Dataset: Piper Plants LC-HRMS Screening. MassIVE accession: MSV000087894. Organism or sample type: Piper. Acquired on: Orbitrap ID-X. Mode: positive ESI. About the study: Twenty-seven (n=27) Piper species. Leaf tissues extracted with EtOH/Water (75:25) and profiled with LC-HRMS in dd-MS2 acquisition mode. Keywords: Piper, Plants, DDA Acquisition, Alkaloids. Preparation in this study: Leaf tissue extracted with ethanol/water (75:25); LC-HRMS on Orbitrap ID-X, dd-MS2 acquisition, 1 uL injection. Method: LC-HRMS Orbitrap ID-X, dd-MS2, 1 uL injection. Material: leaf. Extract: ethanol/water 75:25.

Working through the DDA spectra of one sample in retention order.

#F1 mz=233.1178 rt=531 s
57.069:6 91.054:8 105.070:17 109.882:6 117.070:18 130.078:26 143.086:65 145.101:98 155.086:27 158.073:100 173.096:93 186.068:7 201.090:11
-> Ion formula C14H17O3+; adduct and structure open.
Annotated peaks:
201.090 C13H13O2+
173.096 C12H13O+
158.073 C11H10O+•
155.086 C12H11+
145.101 C11H13+
143.086 C11H11+
130.078 C10H10+•
117.070 C9H9+
105.070 C8H9+
91.054 C7H7+
57.069 C4H9+

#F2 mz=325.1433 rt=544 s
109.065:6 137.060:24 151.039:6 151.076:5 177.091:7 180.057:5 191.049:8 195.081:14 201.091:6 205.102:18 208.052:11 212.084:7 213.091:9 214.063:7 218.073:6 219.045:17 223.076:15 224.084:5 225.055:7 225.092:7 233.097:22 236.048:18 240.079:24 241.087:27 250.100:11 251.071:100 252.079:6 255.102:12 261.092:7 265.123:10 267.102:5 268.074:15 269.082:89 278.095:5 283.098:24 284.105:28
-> Ion formula C20H21O4+; adduct and structure open.
Annotated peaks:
269.082 C16H13O4+
268.074 C16H12O4+•
267.102 C17H15O3+
251.071 C16H11O3+
250.100 C17H14O2+•
241.087 C15H13O3+
236.048 C15H8O3+•
233.097 C17H13O+
225.092 C15H13O2+
225.055 C14H9O3+
223.076 C15H11O2+
213.091 C14H13O2+
208.052 C14H8O2+•
205.102 C16H13+
201.091 C13H13O2+
195.081 C14H11O+
177.091 C11H13O2+
151.076 C9H11O2+
151.039 C8H7O3+
137.060 C8H9O2+
109.065 C7H9O+

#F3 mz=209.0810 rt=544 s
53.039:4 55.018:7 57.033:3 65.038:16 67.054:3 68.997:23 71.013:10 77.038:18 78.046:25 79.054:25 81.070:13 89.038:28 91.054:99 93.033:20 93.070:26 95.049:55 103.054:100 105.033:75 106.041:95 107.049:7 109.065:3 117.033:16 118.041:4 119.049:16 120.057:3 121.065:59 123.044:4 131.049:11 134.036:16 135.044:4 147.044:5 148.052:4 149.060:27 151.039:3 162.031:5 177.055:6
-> Ion formula C11H13O4+; adduct and structure open. May be an in-source fragment.
Annotated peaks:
177.055 C10H9O3+
149.060 C9H9O2+
147.044 C9H7O2+
134.036 C8H6O2+•
131.049 C9H7O+
121.065 C8H9O+
119.049 C8H7O+
117.033 C8H5O+
107.049 C7H7O+
106.041 C7H6O+•
105.033 C7H5O+
103.054 C8H7+
95.049 C6H7O+
93.070 C7H9+
93.033 C6H5O+
91.054 C7H7+
89.038 C7H5+
81.070 C6H9+
79.054 C6H7+
78.046 C6H6+•
77.038 C6H5+
71.013 C3H3O2+
68.997 C3HO2+
65.038 C5H5+
55.018 C3H3O+
53.039 C4H5+

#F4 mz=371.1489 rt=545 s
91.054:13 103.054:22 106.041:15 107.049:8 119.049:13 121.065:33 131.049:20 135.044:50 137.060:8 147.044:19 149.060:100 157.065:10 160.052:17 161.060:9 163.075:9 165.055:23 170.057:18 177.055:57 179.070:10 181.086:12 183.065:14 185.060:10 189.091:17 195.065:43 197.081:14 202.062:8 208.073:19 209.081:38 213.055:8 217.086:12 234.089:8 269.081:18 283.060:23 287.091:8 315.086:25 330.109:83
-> Ion formula C21H23O6+; adduct and structure open.
Annotated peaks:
330.109 C18H18O6+•
315.086 C17H15O6+
287.091 C16H15O5+
283.060 C16H11O5+
269.081 C16H13O4+
217.086 C13H13O3+
213.055 C13H9O3+
209.081 C11H13O4+
208.073 C11H12O4+•
197.081 C10H13O4+
195.065 C10H11O4+
189.091 C12H13O2+
185.060 C12H9O2+
183.065 C9H11O4+
181.086 C10H13O3+
179.070 C10H11O3+
177.055 C10H9O3+
170.057 C8H10O4+•
165.055 C9H9O3+
163.075 C10H11O2+
161.060 C10H9O2+
160.052 C10H8O2+•
157.065 C11H9O+
149.060 C9H9O2+
147.044 C9H7O2+
137.060 C8H9O2+
135.044 C8H7O2+
131.049 C9H7O+
121.065 C8H9O+
119.049 C8H7O+
107.049 C7H7O+
106.041 C7H6O+•
103.054 C8H7+
91.054 C7H7+

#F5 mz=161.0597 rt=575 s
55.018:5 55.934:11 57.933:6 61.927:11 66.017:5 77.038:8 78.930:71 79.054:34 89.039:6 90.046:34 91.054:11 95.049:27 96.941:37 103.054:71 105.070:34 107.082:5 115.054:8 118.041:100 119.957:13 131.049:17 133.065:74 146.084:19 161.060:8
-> Ion formula C10H9O2+; adduct and structure open.
Annotated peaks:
161.060 precursor
133.065 C9H9O+
131.049 C9H7O+
118.041 C8H6O+•
115.054 C9H7+
105.070 C8H9+
103.054 C8H7+
95.049 C6H7O+
91.054 C7H7+
90.046 C7H6+•
89.039 C7H5+
79.054 C6H7+
77.038 C6H5+
55.018 C3H3O+

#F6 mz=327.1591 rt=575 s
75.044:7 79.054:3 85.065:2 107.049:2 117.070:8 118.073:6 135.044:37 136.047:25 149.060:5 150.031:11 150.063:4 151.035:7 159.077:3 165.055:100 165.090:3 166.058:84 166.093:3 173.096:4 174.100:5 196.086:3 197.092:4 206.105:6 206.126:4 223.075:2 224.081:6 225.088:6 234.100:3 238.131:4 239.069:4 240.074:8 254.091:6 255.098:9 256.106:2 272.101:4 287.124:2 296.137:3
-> C20H23O4+; most likely C20H22O4 as [M+H]+. No structure assigned.
Annotated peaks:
165.055 C9H9O3+
150.031 C8H6O3+•
149.060 C9H9O2+
135.044 C8H7O2+
117.070 C9H9+
75.044 C3H7O2+

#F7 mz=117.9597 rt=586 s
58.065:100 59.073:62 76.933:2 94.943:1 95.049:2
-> Unassigned.

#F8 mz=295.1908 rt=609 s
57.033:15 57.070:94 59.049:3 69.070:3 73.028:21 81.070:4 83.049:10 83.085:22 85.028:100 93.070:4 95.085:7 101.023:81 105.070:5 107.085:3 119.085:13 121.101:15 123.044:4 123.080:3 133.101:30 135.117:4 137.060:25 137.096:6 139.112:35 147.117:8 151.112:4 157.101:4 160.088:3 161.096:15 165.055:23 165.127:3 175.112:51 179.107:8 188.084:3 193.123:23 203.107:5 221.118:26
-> Ion formula C17H27O4+; adduct and structure open.
Annotated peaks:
221.118 C13H17O3+
193.123 C12H17O2+
179.107 C11H15O2+
175.112 C12H15O+
165.055 C9H9O3+
161.096 C11H13O+
157.101 C12H13+
151.112 C10H15O+
147.117 C11H15+
139.112 C9H15O+
137.096 C9H13O+
137.060 C8H9O2+
133.101 C10H13+
123.044 C7H7O2+
121.101 C9H13+
119.085 C9H11+
105.070 C8H9+
101.023 C4H5O3+
95.085 C7H11+
85.028 C4H5O2+
83.085 C6H11+
83.049 C5H7O+
81.070 C6H9+
73.028 C3H5O2+
57.070 C4H9+
57.033 C3H5O+

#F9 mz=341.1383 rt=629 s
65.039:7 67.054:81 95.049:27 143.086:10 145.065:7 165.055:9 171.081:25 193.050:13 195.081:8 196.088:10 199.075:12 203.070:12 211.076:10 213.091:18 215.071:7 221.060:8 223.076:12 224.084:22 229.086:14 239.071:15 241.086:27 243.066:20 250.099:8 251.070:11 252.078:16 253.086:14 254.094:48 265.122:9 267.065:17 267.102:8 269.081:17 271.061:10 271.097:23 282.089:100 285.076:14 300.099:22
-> Ion formula C20H21O5+; adduct and structure open.
Annotated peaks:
300.099 C17H16O5+•
285.076 C16H13O5+
282.089 C17H14O4+•
271.097 C16H15O4+
271.061 C15H11O5+
269.081 C16H13O4+
267.102 C17H15O3+
267.065 C16H11O4+
265.122 C18H17O2+
254.094 C16H14O3+•
253.086 C16H13O3+
252.078 C16H12O3+•
251.070 C16H11O3+
243.066 C14H11O4+
241.086 C15H13O3+
239.071 C15H11O3+
229.086 C14H13O3+
224.084 C15H12O2+•
223.076 C15H11O2+
221.060 C15H9O2+
215.071 C13H11O3+
213.091 C14H13O2+
211.076 C14H11O2+
203.070 C12H11O3+
199.075 C13H11O2+
196.088 C14H12O+•
195.081 C14H11O+
193.050 C10H9O4+
171.081 C12H11O+
165.055 C9H9O3+
145.065 C10H9O+
143.086 C11H11+
95.049 C6H7O+
67.054 C5H7+
65.039 C5H5+

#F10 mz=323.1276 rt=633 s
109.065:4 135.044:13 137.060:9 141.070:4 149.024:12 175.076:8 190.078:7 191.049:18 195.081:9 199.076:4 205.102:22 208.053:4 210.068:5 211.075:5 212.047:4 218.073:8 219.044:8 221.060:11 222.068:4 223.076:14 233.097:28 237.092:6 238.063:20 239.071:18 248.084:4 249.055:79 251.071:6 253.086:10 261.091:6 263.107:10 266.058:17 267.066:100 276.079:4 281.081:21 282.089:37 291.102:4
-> Tentative composition C20H19O4+.
Annotated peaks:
291.102 C19H15O3+
282.089 C17H14O4+•
281.081 C17H13O4+
267.066 C16H11O4+
266.058 C16H10O4+•
263.107 C18H15O2+
261.091 C18H13O2+
253.086 C16H13O3+
251.071 C16H11O3+
249.055 C16H9O3+
239.071 C15H11O3+
238.063 C15H10O3+•
237.092 C16H13O2+
233.097 C17H13O+
223.076 C15H11O2+
221.060 C15H9O2+
211.075 C14H11O2+
205.102 C16H13+
195.081 C14H11O+
175.076 C11H11O2+
149.024 C8H5O3+
141.070 C11H9+
137.060 C8H9O2+
135.044 C8H7O2+
109.065 C7H9O+

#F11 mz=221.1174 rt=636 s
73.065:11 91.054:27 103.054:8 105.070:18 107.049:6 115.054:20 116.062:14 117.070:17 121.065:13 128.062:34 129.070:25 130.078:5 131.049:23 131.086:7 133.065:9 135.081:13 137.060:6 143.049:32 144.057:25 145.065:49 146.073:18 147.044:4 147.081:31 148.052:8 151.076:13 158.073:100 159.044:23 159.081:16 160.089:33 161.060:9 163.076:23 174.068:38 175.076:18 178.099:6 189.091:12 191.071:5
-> Ion formula C13H17O3+; adduct and structure open.
Annotated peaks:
191.071 C11H11O3+
189.091 C12H13O2+
175.076 C11H11O2+
174.068 C11H10O2+•
163.076 C10H11O2+
161.060 C10H9O2+
160.089 C11H12O+•
159.081 C11H11O+
159.044 C10H7O2+
158.073 C11H10O+•
151.076 C9H11O2+
147.081 C10H11O+
146.073 C10H10O+•
145.065 C10H9O+
144.057 C10H8O+•
143.049 C10H7O+
137.060 C8H9O2+
135.081 C9H11O+
133.065 C9H9O+
131.086 C10H11+
131.049 C9H7O+
129.070 C10H9+
128.062 C10H8+•
121.065 C8H9O+
117.070 C9H9+
116.062 C9H8+•
115.054 C9H7+
107.049 C7H7O+
105.070 C8H9+
103.054 C8H7+
91.054 C7H7+
73.065 C4H9O+

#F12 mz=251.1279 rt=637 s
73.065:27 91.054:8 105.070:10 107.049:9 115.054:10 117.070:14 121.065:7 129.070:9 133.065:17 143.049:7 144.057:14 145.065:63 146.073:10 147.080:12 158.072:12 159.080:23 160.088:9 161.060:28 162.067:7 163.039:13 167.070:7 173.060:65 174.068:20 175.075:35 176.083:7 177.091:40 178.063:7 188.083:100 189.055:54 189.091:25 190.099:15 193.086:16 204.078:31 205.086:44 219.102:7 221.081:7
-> Ion formula C14H19O4+; adduct and structure open.
Annotated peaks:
221.081 C12H13O4+
219.102 C13H15O3+
205.086 C12H13O3+
204.078 C12H12O3+•
193.086 C11H13O3+
190.099 C12H14O2+•
189.091 C12H13O2+
189.055 C11H9O3+
188.083 C12H12O2+•
177.091 C11H13O2+
175.075 C11H11O2+
174.068 C11H10O2+•
173.060 C11H9O2+
167.070 C9H11O3+
163.039 C9H7O3+
161.060 C10H9O2+
159.080 C11H11O+
158.072 C11H10O+•
147.080 C10H11O+
146.073 C10H10O+•
145.065 C10H9O+
144.057 C10H8O+•
133.065 C9H9O+
129.070 C10H9+
121.065 C8H9O+
117.070 C9H9+
115.054 C9H7+
107.049 C7H7O+
105.070 C8H9+
91.054 C7H7+
73.065 C4H9O+

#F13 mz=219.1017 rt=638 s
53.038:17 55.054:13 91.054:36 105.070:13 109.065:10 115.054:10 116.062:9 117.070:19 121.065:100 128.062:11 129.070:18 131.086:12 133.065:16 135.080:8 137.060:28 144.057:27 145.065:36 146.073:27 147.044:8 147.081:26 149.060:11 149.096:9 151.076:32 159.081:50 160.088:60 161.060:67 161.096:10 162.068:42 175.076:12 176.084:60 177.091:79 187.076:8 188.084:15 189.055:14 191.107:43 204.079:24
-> Ion formula C13H15O3+; adduct and structure open.
Annotated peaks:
204.079 C12H12O3+•
191.107 C12H15O2+
189.055 C11H9O3+
188.084 C12H12O2+•
187.076 C12H11O2+
177.091 C11H13O2+
176.084 C11H12O2+•
175.076 C11H11O2+
162.068 C10H10O2+•
161.096 C11H13O+
161.060 C10H9O2+
160.088 C11H12O+•
159.081 C11H11O+
151.076 C9H11O2+
149.096 C10H13O+
149.060 C9H9O2+
147.081 C10H11O+
147.044 C9H7O2+
146.073 C10H10O+•
145.065 C10H9O+
144.057 C10H8O+•
137.060 C8H9O2+
135.080 C9H11O+
133.065 C9H9O+
131.086 C10H11+
129.070 C10H9+
128.062 C10H8+•
121.065 C8H9O+
117.070 C9H9+
115.054 C9H7+
109.065 C7H9O+
105.070 C8H9+
91.054 C7H7+
55.054 C4H7+
53.038 C4H5+

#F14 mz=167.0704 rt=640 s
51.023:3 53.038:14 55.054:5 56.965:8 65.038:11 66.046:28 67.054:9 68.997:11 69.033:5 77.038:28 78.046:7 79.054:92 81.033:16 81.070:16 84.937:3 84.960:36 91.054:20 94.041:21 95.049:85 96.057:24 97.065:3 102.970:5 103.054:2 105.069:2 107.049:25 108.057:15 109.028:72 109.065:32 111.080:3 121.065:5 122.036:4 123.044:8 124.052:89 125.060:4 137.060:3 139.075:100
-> Ion formula C9H11O3+; adduct and structure open.
Annotated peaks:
139.075 C8H11O2+
124.052 C7H8O2+•
123.044 C7H7O2+
121.065 C8H9O+
109.065 C7H9O+
109.028 C6H5O2+
108.057 C7H8O+•
107.049 C7H7O+
95.049 C6H7O+
94.041 C6H6O+•
91.054 C7H7+
81.070 C6H9+
81.033 C5H5O+
79.054 C6H7+
77.038 C6H5+
69.033 C4H5O+
68.997 C3HO2+
67.054 C5H7+
65.038 C5H5+
55.054 C4H7+
53.038 C4H5+

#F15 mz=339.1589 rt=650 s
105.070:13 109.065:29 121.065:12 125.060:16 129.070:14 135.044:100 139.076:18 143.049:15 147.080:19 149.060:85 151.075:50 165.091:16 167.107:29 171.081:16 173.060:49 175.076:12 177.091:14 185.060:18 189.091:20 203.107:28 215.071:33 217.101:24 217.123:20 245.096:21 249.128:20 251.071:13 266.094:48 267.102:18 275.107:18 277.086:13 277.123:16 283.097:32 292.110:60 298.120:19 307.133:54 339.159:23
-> Tentative composition C21H23O4+.
Annotated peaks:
339.159 precursor
307.133 C20H19O3+
298.120 C18H18O4+•
292.110 C19H16O3+•
283.097 C17H15O4+
277.123 C19H17O2+
277.086 C18H13O3+
275.107 C19H15O2+
267.102 C17H15O3+
266.094 C17H14O3+•
251.071 C16H11O3+
249.128 C18H17O+
245.096 C18H13O+
217.123 C14H17O2+
217.101 C17H13+
215.071 C13H11O3+
203.107 C13H15O2+
189.091 C12H13O2+
185.060 C12H9O2+
177.091 C11H13O2+
175.076 C11H11O2+
173.060 C11H9O2+
171.081 C12H11O+
167.107 C10H15O2+
165.091 C10H13O2+
151.075 C9H11O2+
149.060 C9H9O2+
147.080 C10H11O+
143.049 C10H7O+
139.076 C8H11O2+
135.044 C8H7O2+
129.070 C10H9+
125.060 C7H9O2+
121.065 C8H9O+
109.065 C7H9O+
105.070 C8H9+

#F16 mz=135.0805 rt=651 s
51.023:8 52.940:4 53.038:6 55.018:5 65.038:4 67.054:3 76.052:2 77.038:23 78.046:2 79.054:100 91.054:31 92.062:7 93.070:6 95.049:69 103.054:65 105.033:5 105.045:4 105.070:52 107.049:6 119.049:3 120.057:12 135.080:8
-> Ion formula C9H11O+; adduct and structure open.
Annotated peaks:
135.080 precursor
120.057 C8H8O+•
107.049 C7H7O+
105.070 C8H9+
105.033 C7H5O+
103.054 C8H7+
95.049 C6H7O+
93.070 C7H9+
91.054 C7H7+
79.054 C6H7+
77.038 C6H5+
55.018 C3H3O+
53.038 C4H5+
51.023 C4H3+

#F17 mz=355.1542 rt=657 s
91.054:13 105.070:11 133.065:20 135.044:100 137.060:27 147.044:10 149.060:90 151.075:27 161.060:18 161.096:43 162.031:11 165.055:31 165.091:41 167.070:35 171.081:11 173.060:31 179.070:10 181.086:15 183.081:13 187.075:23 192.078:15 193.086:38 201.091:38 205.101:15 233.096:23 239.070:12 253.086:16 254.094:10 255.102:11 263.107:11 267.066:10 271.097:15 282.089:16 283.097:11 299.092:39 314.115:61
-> Ion formula C21H23O5+; adduct and structure open.
Annotated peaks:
314.115 C18H18O5+•
299.092 C17H15O5+
283.097 C17H15O4+
282.089 C17H14O4+•
271.097 C16H15O4+
267.066 C16H11O4+
263.107 C18H15O2+
255.102 C16H15O3+
254.094 C16H14O3+•
253.086 C16H13O3+
239.070 C15H11O3+
233.096 C17H13O+
205.101 C16H13+
201.091 C13H13O2+
193.086 C11H13O3+
192.078 C11H12O3+•
187.075 C12H11O2+
183.081 C13H11O+
181.086 C10H13O3+
179.070 C10H11O3+
173.060 C11H9O2+
171.081 C12H11O+
167.070 C9H11O3+
165.091 C10H13O2+
165.055 C9H9O3+
162.031 C9H6O3+•
161.096 C11H13O+
161.060 C10H9O2+
151.075 C9H11O2+
149.060 C9H9O2+
147.044 C9H7O2+
137.060 C8H9O2+
135.044 C8H7O2+
133.065 C9H9O+
105.070 C8H9+
91.054 C7H7+

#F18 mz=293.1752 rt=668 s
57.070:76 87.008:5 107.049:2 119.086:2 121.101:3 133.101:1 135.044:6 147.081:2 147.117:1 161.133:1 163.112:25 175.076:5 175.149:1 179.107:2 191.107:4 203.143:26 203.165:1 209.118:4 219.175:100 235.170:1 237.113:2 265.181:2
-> C17H25O4+; most likely C17H24O4 as [M+H]+. No structure assigned.
Annotated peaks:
219.175 C15H23O+
203.143 C14H19O+
191.107 C12H15O2+
175.076 C11H11O2+
163.112 C11H15O+
135.044 C8H7O2+
87.008 C3H3O3+
57.070 C4H9+
Possible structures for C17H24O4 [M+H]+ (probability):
3-(3,5-ditert-butyl-4-hydroxyphenyl)-2-oxopropanoic acid, CC(C)(C)c1cc(CC(=O)C(=O)O)cc(C(C)(C)C)c1O: 0.48
none of these: 0.52
